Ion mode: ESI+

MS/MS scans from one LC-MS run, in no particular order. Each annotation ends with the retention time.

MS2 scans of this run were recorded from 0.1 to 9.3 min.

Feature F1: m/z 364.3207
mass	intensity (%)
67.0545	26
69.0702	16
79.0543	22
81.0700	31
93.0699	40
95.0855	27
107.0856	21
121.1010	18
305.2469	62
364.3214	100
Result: Level 3: related to the [M+H]+ ion of rosiptor, C=C1CCC2C(CN)C(C3(C)CCC(O)CC3CO)CCC12C, with +C3H6 (+42.0470 Da). 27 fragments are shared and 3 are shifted. That gives C23H41NO2 ([M+H]+). The scaffold is a hypothesis. Retention time: 383 s.
Annotated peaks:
  67.0545: C5H7+
  69.0702: C5H9+
  79.0543: C6H7+
  81.0700: C6H9+
  93.0699: C7H9+
  95.0855: C7H11+
  107.0856: C8H11+
  121.1010: C9H13+
  364.3214: C23H42NO2+ precursor

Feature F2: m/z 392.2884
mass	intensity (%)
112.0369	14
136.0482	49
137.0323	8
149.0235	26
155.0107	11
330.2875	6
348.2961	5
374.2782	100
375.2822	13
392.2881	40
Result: Ion C20H39N3NaO3+, likely [M+Na]+ of C20H39N3O3; structure open. Retention time: 391 s.
Annotated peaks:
  112.0369: C3H7NNaO2+
  136.0482: C4H7N3NaO+
  137.0323: C4H6N2NaO2+
  149.0235: C8H5O3+
  330.2875: C19H37N3Na+ (CH2O3 lost)
  374.2782: C20H37N3NaO2+ (H2O lost)
  392.2881: C20H39N3NaO3+ precursor

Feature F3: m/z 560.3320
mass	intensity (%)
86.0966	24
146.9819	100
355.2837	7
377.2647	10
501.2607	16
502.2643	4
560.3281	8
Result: Ion C26H52NNaO8P+, likely [M+Na]+ of C26H52NO8P; structure open. Retention time: 401 s.
Annotated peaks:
  86.0966: C5H12N+
  146.9819: C2H5NaO4P+
  355.2837: C21H39O4+
  377.2647: C21H38NaO4+
  501.2607: C23H43NaO8P+ (C3H9N lost)
  560.3281: C26H52NNaO8P+ precursor

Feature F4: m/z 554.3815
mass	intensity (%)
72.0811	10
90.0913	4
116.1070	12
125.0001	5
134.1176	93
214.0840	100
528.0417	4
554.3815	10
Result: The ion is C27H57NO8P+. Likely class: Glycerophospholipids. Retention time: 411 s.
Annotated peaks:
  72.0811: C4H10N+
  116.1070: C6H14NO+
  125.0001: C2H6O4P+
  134.1176: C6H16NO2+
  214.0840: C6H17NO5P+
  554.3815: C27H57NO8P+ precursor

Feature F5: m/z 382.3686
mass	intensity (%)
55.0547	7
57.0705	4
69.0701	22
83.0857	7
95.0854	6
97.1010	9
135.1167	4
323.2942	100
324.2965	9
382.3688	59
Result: Ion C24H48NO2+, likely [M]+ of C24H48NO2; structure open. Retention time: 458 s.
Annotated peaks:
  55.0547: C4H7+
  57.0705: C4H9+
  69.0701: C5H9+
  83.0857: C6H11+
  95.0854: C7H11+
  97.1010: C7H13+
  135.1167: C10H15+
  323.2942: C21H39O2+ (C3H9N lost)
  382.3688: C24H48NO2+ precursor

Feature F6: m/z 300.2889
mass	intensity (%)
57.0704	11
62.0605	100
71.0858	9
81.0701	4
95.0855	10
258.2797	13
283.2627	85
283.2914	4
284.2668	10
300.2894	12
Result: Lipid: NAE 16:0 (C18H37NO2, [M+H]+). Retention time: 399 s.
Annotated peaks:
  57.0704: C4H9+
  62.0605: C2H8NO+
  71.0858: C5H11+
  95.0855: C7H11+
  258.2797: C16H36NO+ (C2H2O lost)
  283.2627: C18H35O2+ (NH3 lost)
  300.2894: C18H38NO2+ precursor

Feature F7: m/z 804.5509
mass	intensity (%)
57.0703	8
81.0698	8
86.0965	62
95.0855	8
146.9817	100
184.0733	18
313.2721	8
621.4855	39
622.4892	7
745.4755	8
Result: Ion C44H80NNaO8P+, likely [M+Na]+ of C44H80NO8P; structure open. Likely class: Glycerophospholipids. Retention time: 389 s.
Annotated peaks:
  57.0703: C4H9+
  81.0698: C6H9+
  86.0965: C5H12N+
  95.0855: C7H11+
  146.9817: C2H5NaO4P+
  745.4755: C41H71NaO8P+ (C3H9N lost)

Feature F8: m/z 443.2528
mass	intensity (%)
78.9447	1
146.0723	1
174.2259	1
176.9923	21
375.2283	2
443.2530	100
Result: The ion is C21H41NaO6P+. Likely class: Glycerophospholipids. Retention time: 486 s.
Annotated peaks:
  176.9923: C3H7NaO5P+
  443.2530: C21H41NaO6P+ precursor
